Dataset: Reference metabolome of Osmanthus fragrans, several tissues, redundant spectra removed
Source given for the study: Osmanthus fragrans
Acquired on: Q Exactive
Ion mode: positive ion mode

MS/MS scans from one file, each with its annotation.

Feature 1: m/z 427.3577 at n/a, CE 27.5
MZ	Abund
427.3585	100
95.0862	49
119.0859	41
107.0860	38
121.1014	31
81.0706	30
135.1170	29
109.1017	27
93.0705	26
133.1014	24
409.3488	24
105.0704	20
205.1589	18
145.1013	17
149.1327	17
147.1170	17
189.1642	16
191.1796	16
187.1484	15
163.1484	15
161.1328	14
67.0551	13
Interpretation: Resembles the [M+H-H2O]+ spectrum of Dipterocarpol (CC(C)=CCCC(C)(O)C1CCC2(C)C1CCC1C3(C)CCC(=O)C(C)(C)C3CCC12C, m/z 425.3778); the precursor differs by +O -CH2. 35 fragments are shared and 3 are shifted. Ion formula C29H47O2+. The formula is firmer than the structure.
Assigned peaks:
- 67.0551 C5H7+
- 81.0706 C6H9+
- 93.0705 C7H9+
- 95.0862 C7H11+
- 105.0704 C8H9+
- 107.0860 C8H11+
- 109.1017 C8H13+
- 119.0859 C9H11+
- 121.1014 C9H13+
- 133.1014 C10H13+
- 135.1170 C10H15+
- 145.1013 C11H13+
- 147.1170 C11H15+
- 149.1327 C11H17+
- 161.1328 C12H17+
- 163.1484 C12H19+
- 187.1484 C14H19+
- 189.1642 C14H21+
- 191.1796 C14H23+
- 205.1589 C14H21O+
- 409.3488 C29H45O+ (loss of H2O)
- 427.3585 C29H47O2+ (precursor)

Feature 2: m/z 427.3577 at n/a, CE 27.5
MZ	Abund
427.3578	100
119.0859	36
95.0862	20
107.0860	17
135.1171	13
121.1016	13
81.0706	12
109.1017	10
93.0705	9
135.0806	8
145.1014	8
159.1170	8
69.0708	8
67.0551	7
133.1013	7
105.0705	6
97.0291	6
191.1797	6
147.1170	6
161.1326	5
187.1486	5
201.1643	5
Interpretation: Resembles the [M+H-2H2O]+ spectrum of Protopanaxadiol (CC(C)=CCCC(C)(O)C1CCC2(C)C1C(O)CC1C3(C)CCC(O)C(C)(C)C3CCC12C, m/z 425.3778); the precursor differs by +O -CH2. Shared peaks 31, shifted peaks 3. That gives C29H47O2+. The link is tentative.
Assigned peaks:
- 67.0551 C5H7+
- 69.0708 C5H9+
- 81.0706 C6H9+
- 93.0705 C7H9+
- 95.0862 C7H11+
- 97.0291 C5H5O2+
- 105.0705 C8H9+
- 107.0860 C8H11+
- 109.1017 C8H13+
- 119.0859 C9H11+
- 121.1016 C9H13+
- 133.1013 C10H13+
- 135.0806 C9H11O+
- 135.1171 C10H15+
- 145.1014 C11H13+
- 147.1170 C11H15+
- 159.1170 C12H15+
- 161.1326 C12H17+
- 187.1486 C14H19+
- 201.1643 C15H21+
- 427.3578 C29H47O2+ (precursor)

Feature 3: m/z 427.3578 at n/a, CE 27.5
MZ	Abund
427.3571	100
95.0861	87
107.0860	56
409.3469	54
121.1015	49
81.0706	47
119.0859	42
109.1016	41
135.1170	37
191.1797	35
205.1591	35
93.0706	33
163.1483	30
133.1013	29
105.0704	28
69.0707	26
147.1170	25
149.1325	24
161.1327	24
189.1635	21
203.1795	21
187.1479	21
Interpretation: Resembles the [M+H]+ spectrum of Allobetulin (CC1(C)CCC23CCC4(C)C(CCC5C6(C)CCC(O)C(C)(C)C6CCC54C)C2C1OC3, m/z 443.3884); the precursor differs by -CH4. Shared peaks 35, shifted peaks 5. Ion C29H47O2+, neutral C29H46O2.
Assigned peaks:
- 69.0707 C5H9+
- 81.0706 C6H9+
- 93.0706 C7H9+
- 95.0861 C7H11+
- 105.0704 C8H9+
- 107.0860 C8H11+
- 109.1016 C8H13+
- 119.0859 C9H11+
- 121.1015 C9H13+
- 133.1013 C10H13+
- 135.1170 C10H15+
- 147.1170 C11H15+
- 149.1325 C11H17+
- 161.1327 C12H17+
- 163.1483 C12H19+
- 187.1479 C14H19+
- 189.1635 C14H21+
- 191.1797 C14H23+
- 203.1795 C15H23+
- 205.1591 C14H21O+
- 409.3469 C29H45O+ (loss of H2O)
- 427.3571 C29H47O2+ (precursor)
